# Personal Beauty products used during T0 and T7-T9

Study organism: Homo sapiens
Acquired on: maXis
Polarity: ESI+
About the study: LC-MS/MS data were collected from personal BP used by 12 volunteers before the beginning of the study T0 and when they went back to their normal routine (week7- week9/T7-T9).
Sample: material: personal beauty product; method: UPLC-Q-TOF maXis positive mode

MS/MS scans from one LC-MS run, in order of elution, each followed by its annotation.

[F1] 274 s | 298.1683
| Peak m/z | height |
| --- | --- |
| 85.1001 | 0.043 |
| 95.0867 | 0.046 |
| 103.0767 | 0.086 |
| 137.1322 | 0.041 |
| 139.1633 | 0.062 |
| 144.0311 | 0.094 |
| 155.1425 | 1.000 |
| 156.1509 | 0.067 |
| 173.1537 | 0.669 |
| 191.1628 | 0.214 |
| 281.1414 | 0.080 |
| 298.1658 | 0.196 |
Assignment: Ion formula C12H28NO5S+; adduct and structure open. Another ion of the same compound would help confirm this.
Peak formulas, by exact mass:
- 298.1658 C12H28NO5S+ precursor
- 281.1414 C12H25O5S+ loss of NH3
- 191.1628 C10H23O3+
- 173.1537 C10H21O2+
- 155.1425 C10H19O+
- 137.1322 C10H17+
- 103.0767 C5H11O2+
- 95.0867 C7H11+
- 85.1001 C6H13+

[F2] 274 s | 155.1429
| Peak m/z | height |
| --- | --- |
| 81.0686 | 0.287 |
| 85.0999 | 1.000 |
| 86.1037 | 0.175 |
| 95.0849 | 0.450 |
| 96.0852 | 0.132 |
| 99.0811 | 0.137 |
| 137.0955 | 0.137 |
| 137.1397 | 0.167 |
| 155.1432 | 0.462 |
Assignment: Ion formula C10H19O+; adduct and structure open.
Peak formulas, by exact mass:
- 155.1432 C10H19O+ precursor
- 99.0811 C6H11O+ loss of C4H8
- 95.0849 C7H11+ loss of C3H8O
- 85.0999 C6H13+ loss of C4H6O
- 81.0686 C6H9+ loss of C4H10O
Structure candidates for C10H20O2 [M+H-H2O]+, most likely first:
- Capric acid, CCCCCCCCCC(=O)O 12%
- 3-hydroxydecan-4-one, CCCCCCC(=O)C(O)CC 4%
- something else 84%

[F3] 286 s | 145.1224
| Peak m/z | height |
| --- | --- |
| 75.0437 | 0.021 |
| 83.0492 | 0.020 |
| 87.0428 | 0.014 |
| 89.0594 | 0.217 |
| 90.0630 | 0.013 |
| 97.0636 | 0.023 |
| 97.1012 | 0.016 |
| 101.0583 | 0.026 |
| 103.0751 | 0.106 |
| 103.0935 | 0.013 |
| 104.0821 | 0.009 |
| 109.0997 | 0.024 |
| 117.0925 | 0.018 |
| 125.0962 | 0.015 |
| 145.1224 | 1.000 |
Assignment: C8H17O2+; most likely C8H16O2 as [M+H]+. No structure assigned.
Peak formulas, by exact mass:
- 145.1224 C8H17O2+ precursor
- 109.0997 C8H13+ loss of 2 H2O
- 103.0751 C5H11O2+ loss of C3H6
- 101.0583 C5H9O2+ loss of C3H8
- 97.1012 C7H13+ loss of CH4O2
- 97.0636 C6H9O+ loss of C2H8O
- 87.0428 C4H7O2+ loss of C4H10
- 83.0492 C5H7O+ loss of C3H10O
- 75.0437 C3H7O2+ loss of C5H10
Structure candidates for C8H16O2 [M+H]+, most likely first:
- octanoate, CCCCCCCC(=O)O 52%
- Methyl heptanoate, CCCCCCC(=O)OC 10%
- 6-Methylheptanoic acid, CC(C)CCCCC(=O)O 5%
- 2-Methylheptanoic acid, CCCCCC(C)C(=O)O 5%
- 5-Methylheptanoic acid, CCC(C)CCCC(=O)O 3%
- something else 25%

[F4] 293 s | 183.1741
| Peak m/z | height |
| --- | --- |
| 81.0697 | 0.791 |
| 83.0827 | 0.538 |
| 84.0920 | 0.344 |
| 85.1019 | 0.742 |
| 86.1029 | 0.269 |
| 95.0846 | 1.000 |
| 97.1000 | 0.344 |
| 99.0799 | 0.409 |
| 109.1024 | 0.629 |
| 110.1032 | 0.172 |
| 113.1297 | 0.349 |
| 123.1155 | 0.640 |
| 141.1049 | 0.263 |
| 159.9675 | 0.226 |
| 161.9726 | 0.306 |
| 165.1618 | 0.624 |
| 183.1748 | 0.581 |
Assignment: Ion formula C12H23O+; adduct and structure open.
Peak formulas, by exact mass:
- 183.1748 C12H23O+ precursor
- 123.1155 C9H15+ loss of C3H8O
- 109.1024 C8H13+ loss of C4H10O
- 99.0799 C6H11O+ loss of C6H12
- 97.1000 C7H13+ loss of C5H10O
- 95.0846 C7H11+ loss of C5H12O
- 85.1019 C6H13+ loss of C6H10O
- 81.0697 C6H9+

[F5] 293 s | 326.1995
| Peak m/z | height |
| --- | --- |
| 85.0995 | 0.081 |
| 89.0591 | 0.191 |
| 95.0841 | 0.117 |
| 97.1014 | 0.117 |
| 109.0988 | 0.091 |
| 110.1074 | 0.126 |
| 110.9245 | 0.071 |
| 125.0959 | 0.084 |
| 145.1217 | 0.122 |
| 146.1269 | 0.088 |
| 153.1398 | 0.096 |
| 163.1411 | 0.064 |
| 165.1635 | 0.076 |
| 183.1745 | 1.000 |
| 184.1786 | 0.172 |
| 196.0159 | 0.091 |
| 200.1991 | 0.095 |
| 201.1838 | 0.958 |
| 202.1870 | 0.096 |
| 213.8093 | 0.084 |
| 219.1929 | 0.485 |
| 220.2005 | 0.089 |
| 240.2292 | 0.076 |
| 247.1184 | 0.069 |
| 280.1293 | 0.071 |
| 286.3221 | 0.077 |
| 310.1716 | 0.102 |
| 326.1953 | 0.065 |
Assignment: Ion formula C14H32NO5S+; adduct and structure open. Another ion of the same compound would help confirm this.
Peak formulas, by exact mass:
- 201.1838 C12H25O2+
- 200.1991 C12H26NO+
- 183.1745 C12H23O+
- 165.1635 C12H21+
- 145.1217 C8H17O2+
- 125.0959 C8H13O+
- 97.1014 C7H13+
- 95.0841 C7H11+
- 89.0591 C4H9O2+

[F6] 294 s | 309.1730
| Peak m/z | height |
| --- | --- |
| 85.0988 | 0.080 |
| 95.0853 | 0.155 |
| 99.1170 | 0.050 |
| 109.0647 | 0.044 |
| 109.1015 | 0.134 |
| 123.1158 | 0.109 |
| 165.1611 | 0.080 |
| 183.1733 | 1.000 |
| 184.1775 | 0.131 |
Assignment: C14H29O5S+; most likely C14H28O5S as [M+H]+. No structure assigned.
Peak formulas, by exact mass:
- 183.1733 C12H23O+
- 123.1158 C9H15+
- 109.1015 C8H13+
- 109.0647 C7H9O+
- 99.1170 C7H15+
- 95.0853 C7H11+
Structure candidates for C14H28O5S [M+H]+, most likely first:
- 2-dodecanoyloxyethanesulfonic acid, CCCCCCCCCCCC(=O)OCCS(=O)(=O)O 38%
- something else 62%

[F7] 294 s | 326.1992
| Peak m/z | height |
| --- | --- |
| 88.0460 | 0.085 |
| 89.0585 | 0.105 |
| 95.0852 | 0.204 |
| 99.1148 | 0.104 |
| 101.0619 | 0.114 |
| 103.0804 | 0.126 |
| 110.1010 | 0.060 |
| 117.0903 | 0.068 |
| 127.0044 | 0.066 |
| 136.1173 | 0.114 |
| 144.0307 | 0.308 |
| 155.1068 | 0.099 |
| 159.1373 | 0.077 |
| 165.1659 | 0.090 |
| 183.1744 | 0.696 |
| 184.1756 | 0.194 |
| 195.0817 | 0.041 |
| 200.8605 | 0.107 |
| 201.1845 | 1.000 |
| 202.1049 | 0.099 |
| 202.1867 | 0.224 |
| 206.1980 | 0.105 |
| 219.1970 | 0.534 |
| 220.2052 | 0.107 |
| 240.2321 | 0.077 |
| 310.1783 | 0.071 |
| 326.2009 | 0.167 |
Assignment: Ion formula C14H32NO5S+; adduct and structure open. Another ion of the same compound would help confirm this.
Peak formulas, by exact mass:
- 326.2009 C14H32NO5S+ precursor
- 219.1970 C12H27O3+
- 201.1845 C12H25O2+
- 183.1744 C12H23O+
- 159.1373 C9H19O2+
- 155.1068 C9H15O2+
- 127.0044 C2H7O4S+
- 117.0903 C6H13O2+
- 95.0852 C7H11+
- 89.0585 C4H9O2+

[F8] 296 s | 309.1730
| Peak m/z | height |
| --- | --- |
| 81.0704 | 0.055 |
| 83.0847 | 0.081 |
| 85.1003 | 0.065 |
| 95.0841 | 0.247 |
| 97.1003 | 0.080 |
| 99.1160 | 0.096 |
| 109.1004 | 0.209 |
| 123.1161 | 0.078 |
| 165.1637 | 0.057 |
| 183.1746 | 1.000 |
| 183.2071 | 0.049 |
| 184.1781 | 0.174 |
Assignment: C14H29O5S+; most likely C14H28O5S as [M+H]+. No structure assigned.
Peak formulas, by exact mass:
- 183.1746 C12H23O+
- 165.1637 C12H21+
- 123.1161 C9H15+
- 109.1004 C8H13+
- 99.1160 C7H15+
- 97.1003 C7H13+
- 95.0841 C7H11+
- 85.1003 C6H13+
- 83.0847 C6H11+
- 81.0704 C6H9+
Structure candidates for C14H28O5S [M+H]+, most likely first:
- 2-dodecanoyloxyethanesulfonic acid, CCCCCCCCCCCC(=O)OCCS(=O)(=O)O 37%
- something else 63%

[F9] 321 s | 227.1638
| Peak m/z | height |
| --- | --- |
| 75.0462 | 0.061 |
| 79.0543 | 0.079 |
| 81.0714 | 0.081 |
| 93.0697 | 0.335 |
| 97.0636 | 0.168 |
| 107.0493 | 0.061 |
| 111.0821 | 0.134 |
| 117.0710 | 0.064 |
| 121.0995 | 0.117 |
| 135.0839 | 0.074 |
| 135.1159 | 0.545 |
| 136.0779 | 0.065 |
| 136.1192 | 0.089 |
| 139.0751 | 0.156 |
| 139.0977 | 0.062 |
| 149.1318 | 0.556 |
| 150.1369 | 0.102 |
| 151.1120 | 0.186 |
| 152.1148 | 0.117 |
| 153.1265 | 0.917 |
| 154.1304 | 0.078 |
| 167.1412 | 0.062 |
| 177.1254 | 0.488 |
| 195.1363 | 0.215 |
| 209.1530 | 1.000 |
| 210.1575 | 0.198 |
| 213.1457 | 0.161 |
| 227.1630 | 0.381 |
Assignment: Ion formula C13H23O3+; adduct and structure open.
Peak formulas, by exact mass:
- 227.1630 C13H23O3+ precursor
- 209.1530 C13H21O2+ loss of H2O
- 195.1363 C12H19O2+ loss of CH4O
- 153.1265 C10H17O+ loss of C3H6O2
- 151.1120 C10H15O+ loss of C3H8O2
- 149.1318 C11H17+ loss of C2H6O3
- 139.0751 C8H11O2+ loss of C5H12O
- 135.1159 C10H15+ loss of C3H8O3
- 117.0710 C9H9+
- 107.0493 C7H7O+
- 97.0636 C6H9O+
- 93.0697 C7H9+
- 79.0543 C6H7+

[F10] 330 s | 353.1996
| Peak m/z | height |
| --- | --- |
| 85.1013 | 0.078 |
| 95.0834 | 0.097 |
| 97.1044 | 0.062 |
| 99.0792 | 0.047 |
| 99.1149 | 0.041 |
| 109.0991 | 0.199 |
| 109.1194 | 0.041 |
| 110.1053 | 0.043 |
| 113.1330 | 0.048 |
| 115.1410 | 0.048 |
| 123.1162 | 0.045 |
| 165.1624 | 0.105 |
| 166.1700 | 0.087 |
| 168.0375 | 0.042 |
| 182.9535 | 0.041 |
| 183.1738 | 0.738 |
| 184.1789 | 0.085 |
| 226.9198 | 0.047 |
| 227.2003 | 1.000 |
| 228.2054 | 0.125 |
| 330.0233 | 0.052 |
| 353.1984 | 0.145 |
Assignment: C16H33O6S+; most likely C16H32O6S as [M+H]+. No structure assigned.
Peak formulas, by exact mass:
- 353.1984 C16H33O6S+ precursor
- 227.2003 C14H27O2+
- 183.1738 C12H23O+
- 165.1624 C12H21+
- 123.1162 C9H15+
- 113.1330 C8H17+
- 99.0792 C6H11O+
- 85.1013 C6H13+
Structure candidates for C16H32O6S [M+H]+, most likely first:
- 2-(2-dodecanoyloxyethoxy)ethanesulfonic acid, CCCCCCCCCCCC(=O)OCCOCCS(=O)(=O)O 47%
- something else 53%

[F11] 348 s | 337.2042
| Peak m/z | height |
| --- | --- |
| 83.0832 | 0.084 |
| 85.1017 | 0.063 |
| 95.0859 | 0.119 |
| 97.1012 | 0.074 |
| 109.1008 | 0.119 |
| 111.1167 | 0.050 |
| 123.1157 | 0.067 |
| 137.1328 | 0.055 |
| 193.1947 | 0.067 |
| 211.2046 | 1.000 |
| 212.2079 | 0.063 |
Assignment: C16H33O5S+; most likely C16H32O5S as [M+H]+. No structure assigned.
Peak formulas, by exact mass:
- 211.2046 C14H27O+
- 193.1947 C14H25+
- 137.1328 C10H17+
- 123.1157 C9H15+
- 111.1167 C8H15+
- 109.1008 C8H13+
- 97.1012 C7H13+
- 95.0859 C7H11+
- 85.1017 C6H13+
Structure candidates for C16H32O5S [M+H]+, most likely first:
- 2-tetradecanoyloxyethanesulfonic acid, CCCCCCCCCCCCCC(=O)OCCS(=O)(=O)O 24%
- something else 76%

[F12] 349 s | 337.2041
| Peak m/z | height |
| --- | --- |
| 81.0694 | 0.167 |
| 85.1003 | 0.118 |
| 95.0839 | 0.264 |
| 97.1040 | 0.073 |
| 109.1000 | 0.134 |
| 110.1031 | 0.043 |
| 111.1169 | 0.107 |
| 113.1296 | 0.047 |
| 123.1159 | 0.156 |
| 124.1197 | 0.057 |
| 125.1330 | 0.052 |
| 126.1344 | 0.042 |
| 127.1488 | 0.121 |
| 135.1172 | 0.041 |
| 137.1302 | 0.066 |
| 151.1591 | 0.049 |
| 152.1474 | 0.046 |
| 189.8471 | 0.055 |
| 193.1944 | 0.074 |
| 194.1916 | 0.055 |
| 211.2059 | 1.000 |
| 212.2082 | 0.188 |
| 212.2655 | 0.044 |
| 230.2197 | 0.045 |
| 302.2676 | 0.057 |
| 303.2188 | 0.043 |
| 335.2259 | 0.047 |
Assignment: C16H33O5S+; most likely C16H32O5S as [M+H]+. No structure assigned.
Peak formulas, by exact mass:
- 303.2188 C16H31O5+ loss of H2S
- 211.2059 C14H27O+
- 193.1944 C14H25+
- 135.1172 C10H15+
- 127.1488 C9H19+
- 125.1330 C9H17+
- 123.1159 C9H15+
- 111.1169 C8H15+
- 109.1000 C8H13+
- 85.1003 C6H13+
- 81.0694 C6H9+
Structure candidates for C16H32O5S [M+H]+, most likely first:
- 2-tetradecanoyloxyethanesulfonic acid, CCCCCCCCCCCCCC(=O)OCCS(=O)(=O)O 23%
- something else 77%
